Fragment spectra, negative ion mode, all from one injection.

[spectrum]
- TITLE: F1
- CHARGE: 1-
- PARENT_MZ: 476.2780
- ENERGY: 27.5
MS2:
'279.233' '100.0' [C18H31O2-]
'476.278' '33.1' [precursor]
'78.959' '24.7' [O3P-]
'196.038' '9.5' [C5H11NO5P-]
'140.012' '5.5' [C2H7NO4P-]
'280.236' '4.7'
'214.049' '2.6'
'152.996' '2.4'
LPE 18:2, C23H44NO7P, [M-H]-; lysophosphatidylethanolamine by its class-specific fragments.

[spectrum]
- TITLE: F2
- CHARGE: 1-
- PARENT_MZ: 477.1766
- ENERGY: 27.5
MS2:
'163.040' '100.0' [C9H7O3-]
'133.066' '45.0' [C9H9O-]
'135.045' '25.5' [C8H7O2-]
'109.030' '20.4' [C6H5O2-]
'125.024' '18.8' [C6H5O3-]
'298.983' '13.5'
'59.014' '12.8' [C2H3O2-]
'314.006' '10.9'
'71.014' '7.9' [C3H3O2-]
'270.988' '7.7'
'177.056' '7.1' [C10H9O3-]
'108.022' '6.5'
'299.991' '6.4'
'459.165' '6.2' [C24H27O9-]
'162.032' '5.1'
'124.017' '4.9'
'135.118' '4.6' [C10H15-]
'287.077' '4.6' [C12H15O8-]
'477.170' '4.4'
'101.024' '4.3' [C4H5O3-]
'148.016' '4.2'
'179.107' '4.2' [C11H15O2-]
'315.014' '4.2'
'61.988' '4.1'
'312.999' '4.0'
'123.009' '3.9'
'149.060' '3.7'
'161.045' '3.7'
'85.029' '3.4'
'113.024' '3.4'
'417.248' '3.2'
'297.113' '2.9'
'164.044' '2.8'
'205.051' '2.8'
'89.024' '2.7'
'95.014' '2.2'
Likely formula C24H30O10 ([M-H]-, ion C24H29O10-). Estimated probability 0.98.

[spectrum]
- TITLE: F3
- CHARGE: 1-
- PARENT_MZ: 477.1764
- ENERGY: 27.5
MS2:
'163.040' '100.0' [C9H7O3-]
'133.066' '41.2' [C9H9O-]
'135.045' '25.3' [C8H7O2-]
'125.024' '11.9' [C6H5O3-]
'177.056' '7.6' [C10H9O3-]
'298.983' '7.2'
'459.166' '6.2' [C24H27O9-]
'314.007' '6.1'
'270.988' '4.8'
'124.017' '4.5'
'162.033' '4.4'
'148.017' '4.1'
'205.051' '4.0' [C11H9O4-]
'299.991' '3.3'
'164.043' '3.2'
'287.077' '3.1'
'181.051' '2.7'
'59.014' '2.5'
'137.024' '2.5'
'61.988' '2.4'
'297.115' '2.4'
'167.108' '2.1'
'315.014' '2.0'
Likely formula C24H30O10 ([M-H]-, ion C24H29O10-). Estimated probability 0.98.

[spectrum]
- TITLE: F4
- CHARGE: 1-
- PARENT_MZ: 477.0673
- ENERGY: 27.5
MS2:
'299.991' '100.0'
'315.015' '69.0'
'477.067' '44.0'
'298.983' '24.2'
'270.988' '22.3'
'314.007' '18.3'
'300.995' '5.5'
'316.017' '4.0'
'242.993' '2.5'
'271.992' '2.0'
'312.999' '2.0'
Likely formula C21H18O13 ([M-H]-, ion C21H17O13-). Estimated probability 0.99.
Candidates for C21H18O13 [M-H]-, with the chance of each: Stachyanthuside A, COc1c(O)cc2c(=O)oc3c(O)c(OC4OC(CO)C(O)C(O)C4O)cc4c(=O)oc1c2c34 (0.07); COc1c(O)cc2c(=O)oc3c(OC4OC(CO)C(O)C(O)C4O)c(O)cc4c(=O)oc1c2c34 (in silico) (0.06); not listed (0.87)

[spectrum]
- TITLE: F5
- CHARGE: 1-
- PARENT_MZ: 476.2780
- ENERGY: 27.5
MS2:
'279.233' '100.0' [C18H31O2-]
'476.277' '11.5' [precursor]
'78.959' '5.8' [O3P-]
'280.236' '4.7'
'214.049' '2.7'
'140.012' '2.2'
LPE 18:2, C23H44NO7P, [M-H]-; lysophosphatidylethanolamine by its class-specific fragments.

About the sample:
Study organism: Bergenia purpurascens
MS platform: Q Exactive
Dataset: Reference metabolome of Bergenia purpurascens, several tissues, redundant spectra removed
